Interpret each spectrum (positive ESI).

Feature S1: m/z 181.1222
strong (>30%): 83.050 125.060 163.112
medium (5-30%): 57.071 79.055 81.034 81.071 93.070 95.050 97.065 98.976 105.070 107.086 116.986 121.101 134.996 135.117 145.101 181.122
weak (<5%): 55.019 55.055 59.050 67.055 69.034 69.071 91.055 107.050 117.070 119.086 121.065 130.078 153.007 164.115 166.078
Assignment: C11H17O2+; most likely C11H16O2 as [M+H]+. No structure assigned. Collision energy 27.5.
Peak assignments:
  181.122 C11H17O2+ precursor
  163.112 C11H15O+ (H2O lost)
  145.101 C11H13+ (2 H2O lost)
  135.117 C10H15+ (CH2O2 lost)
  125.060 C7H9O2+ (C4H8 lost)
  121.101 C9H13+ (C2H4O2 lost)
  121.065 C8H9O+ (C3H8O lost)
  119.086 C9H11+ (C2H6O2 lost)
  107.086 C8H11+ (C3H6O2 lost)
  105.070 C8H9+ (C3H8O2 lost)
  97.065 C6H9O+ (C5H8O lost)
  95.050 C6H7O+ (C5H10O lost)
  93.070 C7H9+ (C4H8O2 lost)
  91.055 C7H7+ (C4H10O2 lost)
  83.050 C5H7O+ (C6H10O lost)
  81.071 C6H9+ (C5H8O2 lost)
  81.034 C5H5O+ (C6H12O lost)
  79.055 C6H7+ (C5H10O2 lost)
  69.071 C5H9+ (C6H8O2 lost)
  57.071 C4H9+ (C7H8O2 lost)

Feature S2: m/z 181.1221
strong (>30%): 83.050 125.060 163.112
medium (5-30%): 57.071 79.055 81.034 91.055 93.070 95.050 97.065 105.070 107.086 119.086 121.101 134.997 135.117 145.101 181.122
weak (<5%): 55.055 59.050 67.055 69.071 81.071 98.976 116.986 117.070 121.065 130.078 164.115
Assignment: C11H17O2+; most likely C11H16O2 as [M+H]+. No structure assigned. Collision energy 27.5.
Peak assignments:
  181.122 C11H17O2+ precursor
  163.112 C11H15O+ (H2O lost)
  145.101 C11H13+ (2 H2O lost)
  135.117 C10H15+ (CH2O2 lost)
  125.060 C7H9O2+ (C4H8 lost)
  121.101 C9H13+ (C2H4O2 lost)
  119.086 C9H11+ (C2H6O2 lost)
  107.086 C8H11+ (C3H6O2 lost)
  105.070 C8H9+ (C3H8O2 lost)
  97.065 C6H9O+ (C5H8O lost)
  95.050 C6H7O+ (C5H10O lost)
  93.070 C7H9+ (C4H8O2 lost)
  91.055 C7H7+ (C4H10O2 lost)
  83.050 C5H7O+ (C6H10O lost)
  81.071 C6H9+ (C5H8O2 lost)
  81.034 C5H5O+ (C6H12O lost)
  79.055 C6H7+ (C5H10O2 lost)
  57.071 C4H9+ (C7H8O2 lost)

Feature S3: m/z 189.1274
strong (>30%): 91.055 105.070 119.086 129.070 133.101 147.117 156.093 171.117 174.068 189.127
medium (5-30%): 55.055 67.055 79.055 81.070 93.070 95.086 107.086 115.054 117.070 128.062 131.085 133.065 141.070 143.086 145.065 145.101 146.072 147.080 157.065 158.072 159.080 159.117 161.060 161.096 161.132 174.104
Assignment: Composition C13H17O+; not identified further. Collision energy 27.5.
Peak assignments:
  189.127 C13H17O+ precursor
  174.104 C12H14O+•
  171.117 C13H15+ (H2O lost)
  161.132 C12H17+ (CO lost)
  161.096 C11H13O+ (C2H4 lost)
  159.117 C12H15+ (CH2O lost)
  159.080 C11H11O+ (C2H6 lost)
  156.093 C12H12+•
  147.117 C11H15+ (C2H2O lost)
  147.080 C10H11O+ (C3H6 lost)
  146.072 C10H10O+•
  145.101 C11H13+ (C2H4O lost)
  145.065 C10H9O+ (C3H8 lost)
  143.086 C11H11+ (C2H6O lost)
  141.070 C11H9+ (C2H8O lost)
  133.101 C10H13+ (C3H4O lost)
  133.065 C9H9O+ (C4H8 lost)
  131.085 C10H11+ (C3H6O lost)
  129.070 C10H9+ (C3H8O lost)
  128.062 C10H8+•
  119.086 C9H11+ (C4H6O lost)
  117.070 C9H9+ (C4H8O lost)
  115.054 C9H7+ (C4H10O lost)
  107.086 C8H11+ (C5H6O lost)
  105.070 C8H9+ (C5H8O lost)
  95.086 C7H11+ (C6H6O lost)
  93.070 C7H9+ (C6H8O lost)
  91.055 C7H7+ (C6H10O lost)
  81.070 C6H9+ (C7H8O lost)
  79.055 C6H7+ (C7H10O lost)
  67.055 C5H7+ (C8H10O lost)
  55.055 C4H7+ (C9H10O lost)

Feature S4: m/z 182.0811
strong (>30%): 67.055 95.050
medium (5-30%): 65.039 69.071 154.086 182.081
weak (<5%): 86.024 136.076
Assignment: Composition C9H12NO3+; not identified further. Collision energy 27.5.
Peak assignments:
  182.081 C9H12NO3+ precursor
  154.086 C8H12NO2+ (CO lost)
  136.076 C8H10NO+ (CH2O2 lost)
  95.050 C6H7O+ (C3H5NO2 lost)
  69.071 C5H9+ (C4H3NO3 lost)
  67.055 C5H7+ (C4H5NO3 lost)
  65.039 C5H5+ (C4H7NO3 lost)

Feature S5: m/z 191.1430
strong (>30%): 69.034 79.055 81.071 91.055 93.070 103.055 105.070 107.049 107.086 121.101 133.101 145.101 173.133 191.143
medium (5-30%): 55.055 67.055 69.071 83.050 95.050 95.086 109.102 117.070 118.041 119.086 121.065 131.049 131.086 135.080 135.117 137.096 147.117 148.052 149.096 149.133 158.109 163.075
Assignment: Composition C13H19O+; not identified further. Collision energy 27.5.
Peak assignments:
  191.143 C13H19O+ precursor
  173.133 C13H17+ (H2O lost)
  158.109 C12H14+•
  149.133 C11H17+ (C2H2O lost)
  149.096 C10H13O+ (C3H6 lost)
  147.117 C11H15+ (C2H4O lost)
  145.101 C11H13+ (C2H6O lost)
  137.096 C9H13O+ (C4H6 lost)
  135.117 C10H15+ (C3H4O lost)
  135.080 C9H11O+ (C4H8 lost)
  133.101 C10H13+ (C3H6O lost)
  131.086 C10H11+ (C3H8O lost)
  121.101 C9H13+ (C4H6O lost)
  121.065 C8H9O+ (C5H10 lost)
  119.086 C9H11+ (C4H8O lost)
  117.070 C9H9+ (C4H10O lost)
  109.102 C8H13+ (C5H6O lost)
  107.086 C8H11+ (C5H8O lost)
  107.049 C7H7O+ (C6H12 lost)
  105.070 C8H9+ (C5H10O lost)
  103.055 C8H7+ (C5H12O lost)
  95.086 C7H11+ (C6H8O lost)
  95.050 C6H7O+ (C7H12 lost)
  93.070 C7H9+ (C6H10O lost)
  91.055 C7H7+ (C6H12O lost)
  83.050 C5H7O+ (C8H12 lost)
  81.071 C6H9+ (C7H10O lost)
  79.055 C6H7+ (C7H12O lost)
  69.071 C5H9+ (C8H10O lost)
  69.034 C4H5O+ (C9H14 lost)
  67.055 C5H7+ (C8H12O lost)
  55.055 C4H7+ (C9H12O lost)

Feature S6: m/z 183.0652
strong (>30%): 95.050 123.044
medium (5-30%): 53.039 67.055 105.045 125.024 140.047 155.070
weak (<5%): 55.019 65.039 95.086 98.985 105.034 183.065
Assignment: C9H10O4, seen as [M+H]+. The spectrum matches Syringaldehyde, COc1cc(C=O)cc(OC)c1O (MSI level 2). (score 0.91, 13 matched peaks). Collision energy 27.5.
Peak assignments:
  183.065 C9H11O4+ precursor
  155.070 C8H11O3+ (CO lost)
  140.047 C7H8O3+•
  125.024 C6H5O3+ (C3H6O lost)
  123.044 C7H7O2+ (C2H4O2 lost)
  95.050 C6H7O+ (C3H4O3 lost)
  67.055 C5H7+ (C4H4O4 lost)
  65.039 C5H5+ (C4H6O4 lost)
  55.019 C3H3O+ (C6H8O3 lost)
  53.039 C4H5+ (C5H6O4 lost)

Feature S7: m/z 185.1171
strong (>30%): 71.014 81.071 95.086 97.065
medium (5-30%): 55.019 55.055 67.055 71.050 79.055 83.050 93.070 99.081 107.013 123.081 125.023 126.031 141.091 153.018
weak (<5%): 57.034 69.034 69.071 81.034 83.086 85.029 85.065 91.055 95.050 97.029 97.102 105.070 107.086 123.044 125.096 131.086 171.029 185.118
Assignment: Composition C10H17O3+; not identified further. Collision energy 27.5.
Peak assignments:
  185.118 C10H17O3+ precursor
  141.091 C8H13O2+ (C2H4O lost)
  123.081 C8H11O+ (C2H6O2 lost)
  105.070 C8H9+ (C2H8O3 lost)
  99.081 C6H11O+ (C4H6O2 lost)
  97.065 C6H9O+ (C4H8O2 lost)
  95.086 C7H11+ (C3H6O3 lost)
  95.050 C6H7O+ (C4H10O2 lost)
  93.070 C7H9+ (C3H8O3 lost)
  83.050 C5H7O+ (C5H10O2 lost)
  81.071 C6H9+ (C4H8O3 lost)
  79.055 C6H7+ (C4H10O3 lost)
  71.050 C4H7O+ (C6H10O2 lost)
  71.014 C3H3O2+ (C7H14O lost)
  69.071 C5H9+ (C5H8O3 lost)
  67.055 C5H7+ (C5H10O3 lost)
  55.055 C4H7+ (C6H10O3 lost)
  55.019 C3H3O+ (C7H14O2 lost)

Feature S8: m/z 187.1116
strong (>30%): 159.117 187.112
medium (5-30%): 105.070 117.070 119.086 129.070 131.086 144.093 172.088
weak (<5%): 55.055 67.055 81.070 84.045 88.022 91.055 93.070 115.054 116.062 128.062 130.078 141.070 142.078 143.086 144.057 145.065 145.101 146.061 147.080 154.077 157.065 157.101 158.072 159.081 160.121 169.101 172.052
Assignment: Composition C13H15O+; not identified further. Collision energy 27.5.
Peak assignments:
  187.112 C13H15O+ precursor
  172.088 C12H12O+•
  169.101 C13H13+ (H2O lost)
  159.117 C12H15+ (CO lost)
  159.081 C11H11O+ (C2H4 lost)
  157.101 C12H13+ (CH2O lost)
  157.065 C11H9O+ (C2H6 lost)
  145.101 C11H13+ (C2H2O lost)
  145.065 C10H9O+ (C3H6 lost)
  144.093 C11H12+•
  143.086 C11H11+ (C2H4O lost)
  141.070 C11H9+ (C2H6O lost)
  131.086 C10H11+ (C3H4O lost)
  129.070 C10H9+ (C3H6O lost)
  119.086 C9H11+ (C4H4O lost)
  117.070 C9H9+ (C4H6O lost)
  115.054 C9H7+ (C4H8O lost)
  105.070 C8H9+ (C5H6O lost)
  91.055 C7H7+ (C6H8O lost)
  81.070 C6H9+ (C7H6O lost)
  67.055 C5H7+ (C8H8O lost)

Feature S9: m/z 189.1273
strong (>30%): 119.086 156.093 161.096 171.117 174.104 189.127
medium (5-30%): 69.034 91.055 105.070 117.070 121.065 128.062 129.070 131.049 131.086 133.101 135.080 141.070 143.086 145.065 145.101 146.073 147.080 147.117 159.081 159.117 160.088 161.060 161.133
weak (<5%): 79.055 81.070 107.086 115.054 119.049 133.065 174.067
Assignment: Composition C13H17O+; not identified further. Collision energy 27.5.
Peak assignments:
  189.127 C13H17O+ precursor
  174.104 C12H14O+•
  171.117 C13H15+ (H2O lost)
  161.133 C12H17+ (CO lost)
  161.096 C11H13O+ (C2H4 lost)
  160.088 C11H12O+•
  159.117 C12H15+ (CH2O lost)
  159.081 C11H11O+ (C2H6 lost)
  156.093 C12H12+•
  147.117 C11H15+ (C2H2O lost)
  147.080 C10H11O+ (C3H6 lost)
  146.073 C10H10O+•
  145.101 C11H13+ (C2H4O lost)
  145.065 C10H9O+ (C3H8 lost)
  143.086 C11H11+ (C2H6O lost)
  141.070 C11H9+ (C2H8O lost)
  135.080 C9H11O+ (C4H6 lost)
  133.101 C10H13+ (C3H4O lost)
  133.065 C9H9O+ (C4H8 lost)
  131.086 C10H11+ (C3H6O lost)
  131.049 C9H7O+ (C4H10 lost)
  129.070 C10H9+ (C3H8O lost)
  128.062 C10H8+•
  121.065 C8H9O+ (C5H8 lost)
  119.086 C9H11+ (C4H6O lost)
  119.049 C8H7O+ (C5H10 lost)
  117.070 C9H9+ (C4H8O lost)
  115.054 C9H7+ (C4H10O lost)
  107.086 C8H11+ (C5H6O lost)
  105.070 C8H9+ (C5H8O lost)
  91.055 C7H7+ (C6H10O lost)
  81.070 C6H9+ (C7H8O lost)
  79.055 C6H7+ (C7H10O lost)
  69.034 C4H5O+ (C9H12 lost)

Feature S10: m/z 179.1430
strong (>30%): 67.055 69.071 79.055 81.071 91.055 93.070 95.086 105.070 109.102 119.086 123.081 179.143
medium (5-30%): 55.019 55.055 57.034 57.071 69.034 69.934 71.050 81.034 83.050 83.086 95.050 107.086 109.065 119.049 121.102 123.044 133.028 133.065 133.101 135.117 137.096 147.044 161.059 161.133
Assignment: Composition C12H19O+; not identified further. Collision energy 27.5.
Peak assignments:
  179.143 C12H19O+ precursor
  161.133 C12H17+ (H2O lost)
  137.096 C9H13O+ (C3H6 lost)
  135.117 C10H15+ (C2H4O lost)
  133.101 C10H13+ (C2H6O lost)
  123.081 C8H11O+ (C4H8 lost)
  121.102 C9H13+ (C3H6O lost)
  119.086 C9H11+ (C3H8O lost)
  109.102 C8H13+ (C4H6O lost)
  109.065 C7H9O+ (C5H10 lost)
  107.086 C8H11+ (C4H8O lost)
  105.070 C8H9+ (C4H10O lost)
  95.086 C7H11+ (C5H8O lost)
  95.050 C6H7O+ (C6H12 lost)
  93.070 C7H9+ (C5H10O lost)
  91.055 C7H7+ (C5H12O lost)
  83.086 C6H11+ (C6H8O lost)
  83.050 C5H7O+ (C7H12 lost)
  81.071 C6H9+ (C6H10O lost)
  81.034 C5H5O+ (C7H14 lost)
  79.055 C6H7+ (C6H12O lost)
  71.050 C4H7O+ (C8H12 lost)
  69.071 C5H9+ (C7H10O lost)
  69.034 C4H5O+ (C8H14 lost)
  67.055 C5H7+ (C7H12O lost)
  57.071 C4H9+ (C8H10O lost)
  57.034 C3H5O+ (C9H14 lost)
  55.055 C4H7+ (C8H12O lost)
  55.019 C3H3O+ (C9H16 lost)

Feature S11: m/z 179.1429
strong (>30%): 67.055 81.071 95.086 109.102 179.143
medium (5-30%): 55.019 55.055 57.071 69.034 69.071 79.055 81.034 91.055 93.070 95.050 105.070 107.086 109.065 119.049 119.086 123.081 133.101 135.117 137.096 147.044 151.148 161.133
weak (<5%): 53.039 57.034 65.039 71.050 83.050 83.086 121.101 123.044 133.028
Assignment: Composition C12H19O+; not identified further. Collision energy 27.5.
Peak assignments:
  179.143 C12H19O+ precursor
  161.133 C12H17+ (H2O lost)
  151.148 C11H19+ (CO lost)
  137.096 C9H13O+ (C3H6 lost)
  135.117 C10H15+ (C2H4O lost)
  133.101 C10H13+ (C2H6O lost)
  123.081 C8H11O+ (C4H8 lost)
  121.101 C9H13+ (C3H6O lost)
  119.086 C9H11+ (C3H8O lost)
  109.102 C8H13+ (C4H6O lost)
  109.065 C7H9O+ (C5H10 lost)
  107.086 C8H11+ (C4H8O lost)
  105.070 C8H9+ (C4H10O lost)
  95.086 C7H11+ (C5H8O lost)
  95.050 C6H7O+ (C6H12 lost)
  93.070 C7H9+ (C5H10O lost)
  91.055 C7H7+ (C5H12O lost)
  83.050 C5H7O+ (C7H12 lost)
  81.071 C6H9+ (C6H10O lost)
  81.034 C5H5O+ (C7H14 lost)
  79.055 C6H7+ (C6H12O lost)
  71.050 C4H7O+ (C8H12 lost)
  69.071 C5H9+ (C7H10O lost)
  69.034 C4H5O+ (C8H14 lost)
  67.055 C5H7+ (C7H12O lost)
  65.039 C5H5+ (C7H14O lost)
  57.071 C4H9+ (C8H10O lost)
  57.034 C3H5O+ (C9H14 lost)
  55.055 C4H7+ (C8H12O lost)
  55.019 C3H3O+ (C9H16 lost)

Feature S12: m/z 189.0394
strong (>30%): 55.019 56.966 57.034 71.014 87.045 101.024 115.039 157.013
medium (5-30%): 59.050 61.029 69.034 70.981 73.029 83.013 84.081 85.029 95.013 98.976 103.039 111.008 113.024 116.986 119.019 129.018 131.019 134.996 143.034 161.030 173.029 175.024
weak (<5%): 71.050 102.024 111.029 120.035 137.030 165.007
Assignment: Composition C7H9O6+; not identified further. Collision energy 27.5.
Peak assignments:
  175.024 C6H7O6+ (CH2 lost)
  157.013 C6H5O5+ (CH4O lost)
  143.034 C6H7O4+ (CH2O2 lost)
  129.018 C5H5O4+ (C2H4O2 lost)
  115.039 C5H7O3+ (C2H2O3 lost)
  113.024 C5H5O3+ (C2H4O3 lost)
  111.008 C5H3O3+ (C2H6O3 lost)
  103.039 C4H7O3+ (C3H2O3 lost)
  101.024 C4H5O3+ (C3H4O3 lost)
  95.013 C5H3O2+ (C2H6O4 lost)
  87.045 C4H7O2+ (C3H2O4 lost)
  85.029 C4H5O2+ (C3H4O4 lost)
  83.013 C4H3O2+ (C3H6O4 lost)
  73.029 C3H5O2+ (C4H4O4 lost)
  71.050 C4H7O+ (C3H2O5 lost)
  71.014 C3H3O2+ (C4H6O4 lost)
  69.034 C4H5O+ (C3H4O5 lost)
  61.029 C2H5O2+ (C5H4O4 lost)
  59.050 C3H7O+ (C4H2O5 lost)
  57.034 C3H5O+ (C4H4O5 lost)
  55.019 C3H3O+ (C4H6O5 lost)

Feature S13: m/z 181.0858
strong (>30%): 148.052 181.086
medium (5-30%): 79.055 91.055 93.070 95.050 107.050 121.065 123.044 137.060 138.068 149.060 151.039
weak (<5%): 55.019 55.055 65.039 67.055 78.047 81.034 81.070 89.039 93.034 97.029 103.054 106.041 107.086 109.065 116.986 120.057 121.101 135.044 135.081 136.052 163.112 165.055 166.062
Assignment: Composition C10H13O3+; not identified further. Collision energy 27.5.
Peak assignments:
  181.086 C10H13O3+ precursor
  151.039 C8H7O3+ (C2H6 lost)
  149.060 C9H9O2+ (CH4O lost)
  148.052 C9H8O2+•
  138.068 C8H10O2+•
  137.060 C8H9O2+ (C2H4O lost)
  135.081 C9H11O+ (CH2O2 lost)
  135.044 C8H7O2+ (C2H6O lost)
  123.044 C7H7O2+ (C3H6O lost)
  121.065 C8H9O+ (C2H4O2 lost)
  109.065 C7H9O+ (C3H4O2 lost)
  107.086 C8H11+ (C2H2O3 lost)
  107.050 C7H7O+ (C3H6O2 lost)
  103.054 C8H7+ (C2H6O3 lost)
  95.050 C6H7O+ (C4H6O2 lost)
  93.070 C7H9+ (C3H4O3 lost)
  91.055 C7H7+ (C3H6O3 lost)
  89.039 C7H5+ (C3H8O3 lost)
  79.055 C6H7+ (C4H6O3 lost)
  67.055 C5H7+ (C5H6O3 lost)

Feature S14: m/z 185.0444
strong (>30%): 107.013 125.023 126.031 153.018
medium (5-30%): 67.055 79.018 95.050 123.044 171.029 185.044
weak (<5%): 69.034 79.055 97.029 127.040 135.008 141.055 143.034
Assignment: Putatively Methylgallate (C8H8O5, [M+H]+): COC(=O)c1cc(O)c(O)c(O)c1. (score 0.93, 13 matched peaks). Collision energy 27.5.
Peak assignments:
  185.044 C8H9O5+ precursor
  171.029 C7H7O5+ (CH2 lost)
  153.018 C7H5O4+ (CH4O lost)
  141.055 C7H9O3+ (CO2 lost)
  127.040 C6H7O3+ from *c1cc(O)c(O)c(O)c1
  126.031 C6H6O3+•
  125.023 C6H5O3+ from *c1cc(O)c(O)c(O)c1
  123.044 C7H7O2+ (CH2O3 lost)
  97.029 C5H5O2+ (C3H4O3 lost)
  95.050 C6H7O+ (C2H2O4 lost)
  67.055 C5H7+ (C3H2O5 lost)

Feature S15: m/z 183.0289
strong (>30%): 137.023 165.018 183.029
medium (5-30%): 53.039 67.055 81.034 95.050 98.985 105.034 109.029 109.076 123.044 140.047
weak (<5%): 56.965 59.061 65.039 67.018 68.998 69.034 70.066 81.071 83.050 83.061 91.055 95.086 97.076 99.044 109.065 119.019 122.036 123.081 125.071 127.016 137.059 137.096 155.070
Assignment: C8H7O5+; most likely C8H6O5 as [M+H]+. No structure assigned. Collision energy 27.5.
Structure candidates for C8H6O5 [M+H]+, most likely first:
  9% Stipitatic acid, O=C(O)c1cc(O)c(O)cc(=O)c1
  7% 2,6-dihydroxy-1,3-benzodioxin-4-one, O=C1OC(O)Oc2ccc(O)cc21
  6% 3,4,6-trihydroxy-3H-2-benzofuran-1-one, O=C1OC(O)c2c(O)cc(O)cc21
  78% other
Peak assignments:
  183.029 C8H7O5+ precursor
  165.018 C8H5O4+ (H2O lost)
  137.023 C7H5O3+ (CH2O2 lost)
  109.029 C6H5O2+ (C2H2O3 lost)
  105.034 C7H5O+ (CH2O4 lost)
  95.050 C6H7O+ (C2O4 lost)
  81.034 C5H5O+ (C3H2O4 lost)
  67.055 C5H7+ (C3O5 lost)
  53.039 C4H5+ (C4H2O5 lost)

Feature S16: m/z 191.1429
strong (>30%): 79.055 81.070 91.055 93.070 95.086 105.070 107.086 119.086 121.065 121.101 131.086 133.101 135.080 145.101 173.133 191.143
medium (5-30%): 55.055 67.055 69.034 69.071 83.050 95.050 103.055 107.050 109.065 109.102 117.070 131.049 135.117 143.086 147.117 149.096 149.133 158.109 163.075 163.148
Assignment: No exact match. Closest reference: Dihydrojasmonic Acid, CCCCCC1C(=O)CCC1CC(=O)O ([M+H-2H2O]+ 177.1274), shifted by +14.0157 (+CH2). 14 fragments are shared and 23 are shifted. Ion formula C13H19O+. Reads as one more CH2 (methylated form or homolog). Treat the relationship as a lead only. Collision energy 27.5.
Peak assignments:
  191.143 C13H19O+ precursor
  173.133 C13H17+ (H2O lost)
  163.148 C12H19+ (CO lost)
  158.109 C12H14+•
  149.133 C11H17+ (C2H2O lost)
  149.096 C10H13O+ (C3H6 lost)
  147.117 C11H15+ (C2H4O lost)
  145.101 C11H13+ (C2H6O lost)
  143.086 C11H11+ (C2H8O lost)
  135.117 C10H15+ (C3H4O lost)
  135.080 C9H11O+ (C4H8 lost)
  133.101 C10H13+ (C3H6O lost)
  131.086 C10H11+ (C3H8O lost)
  121.101 C9H13+ (C4H6O lost)
  121.065 C8H9O+ (C5H10 lost)
  119.086 C9H11+ (C4H8O lost)
  117.070 C9H9+ (C4H10O lost)
  109.102 C8H13+ (C5H6O lost)
  109.065 C7H9O+ (C6H10 lost)
  107.086 C8H11+ (C5H8O lost)
  107.050 C7H7O+ (C6H12 lost)
  105.070 C8H9+ (C5H10O lost)
  103.055 C8H7+ (C5H12O lost)
  95.086 C7H11+ (C6H8O lost)
  95.050 C6H7O+ (C7H12 lost)
  93.070 C7H9+ (C6H10O lost)
  91.055 C7H7+ (C6H12O lost)
  83.050 C5H7O+ (C8H12 lost)
  81.070 C6H9+ (C7H10O lost)
  79.055 C6H7+ (C7H12O lost)
  69.071 C5H9+ (C8H10O lost)
  69.034 C4H5O+ (C9H14 lost)
  67.055 C5H7+ (C8H12O lost)
  55.055 C4H7+ (C9H12O lost)

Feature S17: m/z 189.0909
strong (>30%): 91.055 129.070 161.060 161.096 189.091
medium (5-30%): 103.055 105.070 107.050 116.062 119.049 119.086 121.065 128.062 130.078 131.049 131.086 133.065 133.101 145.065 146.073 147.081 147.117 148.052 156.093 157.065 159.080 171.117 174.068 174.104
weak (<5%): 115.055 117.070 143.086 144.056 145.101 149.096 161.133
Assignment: Composition C12H13O2+; not identified further. Collision energy 27.5.
Peak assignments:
  189.091 C12H13O2+ precursor
  174.068 C11H10O2+•
  161.096 C11H13O+ (CO lost)
  161.060 C10H9O2+ (C2H4 lost)
  159.080 C11H11O+ (CH2O lost)
  157.065 C11H9O+ (CH4O lost)
  148.052 C9H8O2+•
  147.081 C10H11O+ (C2H2O lost)
  146.073 C10H10O+•
  145.101 C11H13+ (CO2 lost)
  145.065 C10H9O+ (C2H4O lost)
  143.086 C11H11+ (CH2O2 lost)
  133.101 C10H13+ (C2O2 lost)
  133.065 C9H9O+ (C3H4O lost)
  131.086 C10H11+ (C2H2O2 lost)
  131.049 C9H7O+ (C3H6O lost)
  129.070 C10H9+ (C2H4O2 lost)
  128.062 C10H8+•
  121.065 C8H9O+ (C4H4O lost)
  119.086 C9H11+ (C3H2O2 lost)
  119.049 C8H7O+ (C4H6O lost)
  117.070 C9H9+ (C3H4O2 lost)
  115.055 C9H7+ (C3H6O2 lost)
  107.050 C7H7O+ (C5H6O lost)
  105.070 C8H9+ (C4H4O2 lost)
  103.055 C8H7+ (C4H6O2 lost)
  91.055 C7H7+ (C5H6O2 lost)

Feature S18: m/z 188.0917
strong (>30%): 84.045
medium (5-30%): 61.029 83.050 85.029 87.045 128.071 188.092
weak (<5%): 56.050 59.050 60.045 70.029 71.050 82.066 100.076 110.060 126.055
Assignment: Composition C8H14NO4+; not identified further. Class: Organooxygen compounds. Collision energy 27.5.
Peak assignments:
  188.092 C8H14NO4+ precursor
  128.071 C6H10NO2+ (C2H4O2 lost)
  126.055 C6H8NO2+ (C2H6O2 lost)
  87.045 C4H7O2+ (C4H7NO2 lost)
  85.029 C4H5O2+ (C4H9NO2 lost)
  84.045 C4H6NO+ (C4H8O3 lost)
  83.050 C5H7O+ (C3H7NO3 lost)
  82.066 C5H8N+ (C3H6O4 lost)
  61.029 C2H5O2+ (C6H9NO2 lost)

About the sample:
Study organism: Triadica sebifera
Instrument: Q Exactive
Study: Reference metabolome of Triadica sebifera, several tissues, redundant spectra removed
